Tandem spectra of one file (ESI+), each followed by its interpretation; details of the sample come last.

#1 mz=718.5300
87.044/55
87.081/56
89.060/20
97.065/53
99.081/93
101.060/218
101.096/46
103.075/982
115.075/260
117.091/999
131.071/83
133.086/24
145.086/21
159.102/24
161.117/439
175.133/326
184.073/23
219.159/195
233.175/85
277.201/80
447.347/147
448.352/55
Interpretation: Likely formula C35H72O13 ([M+NH4]+, ion C35H76NO13+). Estimated probability 0.90. Elutes at 9.5 min.
Structure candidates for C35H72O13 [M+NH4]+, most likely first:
  13% CC(O)COC(C)COC(C)COC(C)COC(C)COC(C)COC(C)COC(C)COC(C)COC(C)COC(C)COCCO (in silico)
  5% CC(CO)OCC(C)OCC(C)OCC(C)OCC(C)OCC(C)OCC(C)OCC(C)OCC(C)OCC(C)OCC(C)OCCO (in silico)
  82% other
Peaks:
  87.044 C4H7O2+
  87.081 C5H11O+
  97.065 C6H9O+
  99.081 C6H11O+
  101.060 C5H9O2+
  101.096 C6H13O+
  103.075 C5H11O2+
  115.075 C6H11O2+
  117.091 C6H13O2+
  131.071 C6H11O3+
  161.117 C8H17O3+
  175.133 C9H19O3+
  219.159 C11H23O4+
  233.175 C12H25O4+
  277.201 C14H29O5+

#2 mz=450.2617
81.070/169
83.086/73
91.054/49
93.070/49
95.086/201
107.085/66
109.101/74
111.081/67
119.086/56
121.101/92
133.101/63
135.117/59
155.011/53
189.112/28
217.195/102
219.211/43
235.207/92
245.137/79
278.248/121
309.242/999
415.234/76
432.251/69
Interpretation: LPE 16:2, C21H40NO7P, [M+H]+; lysophosphatidylethanolamine by its class-specific fragments. Elutes at 9.6 min.
Peaks:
  81.070 C6H9+
  83.086 C6H11+
  91.054 C7H7+
  93.070 C7H9+
  95.086 C7H11+
  107.085 C8H11+
  109.101 C8H13+
  111.081 C7H11O+
  119.086 C9H11+
  121.101 C9H13+
  133.101 C10H13+
  135.117 C10H15+
  155.011 C3H8O5P+
  217.195 C16H25+
  219.211 C16H27+
  235.207 C16H27O+
  278.248 C18H32NO+
  309.242 C19H33O3+
  432.251 C21H39NO6P+ (H2O lost)

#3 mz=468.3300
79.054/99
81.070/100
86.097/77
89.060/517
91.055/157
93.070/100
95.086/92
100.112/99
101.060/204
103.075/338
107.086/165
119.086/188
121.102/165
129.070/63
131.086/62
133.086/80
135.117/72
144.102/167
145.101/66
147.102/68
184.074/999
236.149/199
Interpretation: lyso-DGTS or lyso-DGTA betaine lipid; LDGTS 16:3; C26H45NO6; [M+H]+. Elutes at 9.6 min.
Peaks:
  79.054 C6H7+
  81.070 C6H9+
  91.055 C7H7+
  93.070 C7H9+
  95.086 C7H11+
  100.112 C6H14N+
  101.060 C5H9O2+
  103.075 C5H11O2+
  107.086 C8H11+
  119.086 C9H11+
  121.102 C9H13+
  129.070 C10H9+
  131.086 C10H11+
  135.117 C10H15+
  144.102 C7H14NO2+
  145.101 C11H13+
  147.102 C7H15O3+
  236.149 C10H22NO5+

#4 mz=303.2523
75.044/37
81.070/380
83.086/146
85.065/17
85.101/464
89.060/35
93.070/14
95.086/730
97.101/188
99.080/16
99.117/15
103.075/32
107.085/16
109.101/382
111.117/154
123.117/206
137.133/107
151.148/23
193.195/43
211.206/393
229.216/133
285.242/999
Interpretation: [M+H]+ of C17H34O4. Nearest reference: MG 14:0; the fit is partial. Branching and the place of the chain on the backbone are not determined. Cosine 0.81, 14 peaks. Elutes at 9.6 min.
Peaks:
  75.044 C3H7O2+
  81.070 C6H9+
  83.086 C6H11+
  85.101 C6H13+
  95.086 C7H11+
  97.101 C7H13+
  109.101 C8H13+
  111.117 C8H15+
  123.117 C9H15+
  137.133 C10H17+
  193.195 C14H25+
  211.206 C14H27O+ (C3H8O3 lost)
  229.216 C14H29O2+ (C3H6O2 lost)
  285.242 C17H33O3+ (H2O lost)

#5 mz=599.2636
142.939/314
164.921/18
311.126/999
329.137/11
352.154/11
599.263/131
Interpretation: No confident match or formula. Elutes at 9.7 min.

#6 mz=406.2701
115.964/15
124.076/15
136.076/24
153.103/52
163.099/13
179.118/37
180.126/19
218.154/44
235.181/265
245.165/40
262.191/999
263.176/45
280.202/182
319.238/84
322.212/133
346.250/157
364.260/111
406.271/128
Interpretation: Composition C22H36N3O4+; not identified further. Estimated probability 0.99. Elutes at 9.7 min.
Peaks:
  153.103 C8H13N2O+
  218.154 C14H20NO+
  235.181 C14H23N2O+
  245.165 C15H21N2O+
  262.191 C15H24N3O+
  263.176 C15H23N2O2+
  280.202 C15H26N3O2+
  319.238 C19H31N2O2+ (C3H5NO2 lost)
  322.212 C17H28N3O3+ (C5H8O lost)
  346.250 C20H32N3O2+ (C2H4O2 lost)
  364.260 C20H34N3O3+ (C2H2O lost)
  406.271 C22H36N3O4+ precursor

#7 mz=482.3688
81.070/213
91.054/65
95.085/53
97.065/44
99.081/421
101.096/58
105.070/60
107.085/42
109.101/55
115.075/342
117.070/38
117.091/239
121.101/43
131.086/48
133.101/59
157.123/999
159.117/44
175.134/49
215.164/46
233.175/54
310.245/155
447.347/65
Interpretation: Likely formula C24H48O8 ([M+NH4]+, ion C24H52NO8+). Estimated probability 0.92. Elutes at 9.7 min.
Peaks:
  81.070 C6H9+
  91.054 C7H7+
  95.085 C7H11+
  97.065 C6H9O+
  99.081 C6H11O+
  101.096 C6H13O+
  105.070 C8H9+
  107.085 C8H11+
  109.101 C8H13+
  115.075 C6H11O2+
  117.091 C6H13O2+
  121.101 C9H13+
  131.086 C10H11+
  133.101 C10H13+
  157.123 C9H17O2+
  159.117 C12H15+
  175.134 C9H19O3+
  215.164 C12H23O3+
  233.175 C12H25O4+

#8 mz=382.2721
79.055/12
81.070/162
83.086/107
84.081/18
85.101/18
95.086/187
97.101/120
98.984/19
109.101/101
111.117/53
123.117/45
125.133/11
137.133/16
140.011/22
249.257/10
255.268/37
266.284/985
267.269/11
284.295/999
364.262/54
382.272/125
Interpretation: Level 3: C18H40NO5P | [M+H]+ | SPBP 18:0;O2 or isomer. The places of the oxygens and of any double bond are not determined. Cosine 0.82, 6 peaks. Elutes at 9.8 min.
Peaks:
  81.070 C6H9+
  95.086 C7H11+
  255.268 C17H35O+
  284.295 C18H38NO+ (H3PO4 lost)
  364.262 C18H39NO4P+ (H2O lost)
  382.272 C18H41NO5P+ precursor

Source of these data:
Source: Pseudo-nitzschia delicatissima
Instrument: Q-Exactive
Preparation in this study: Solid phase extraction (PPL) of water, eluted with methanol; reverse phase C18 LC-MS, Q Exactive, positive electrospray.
Extract: unfiltered
Material: culture dissolved organic matter
Dataset: Pseudonitzschia Metabolomes
Tags: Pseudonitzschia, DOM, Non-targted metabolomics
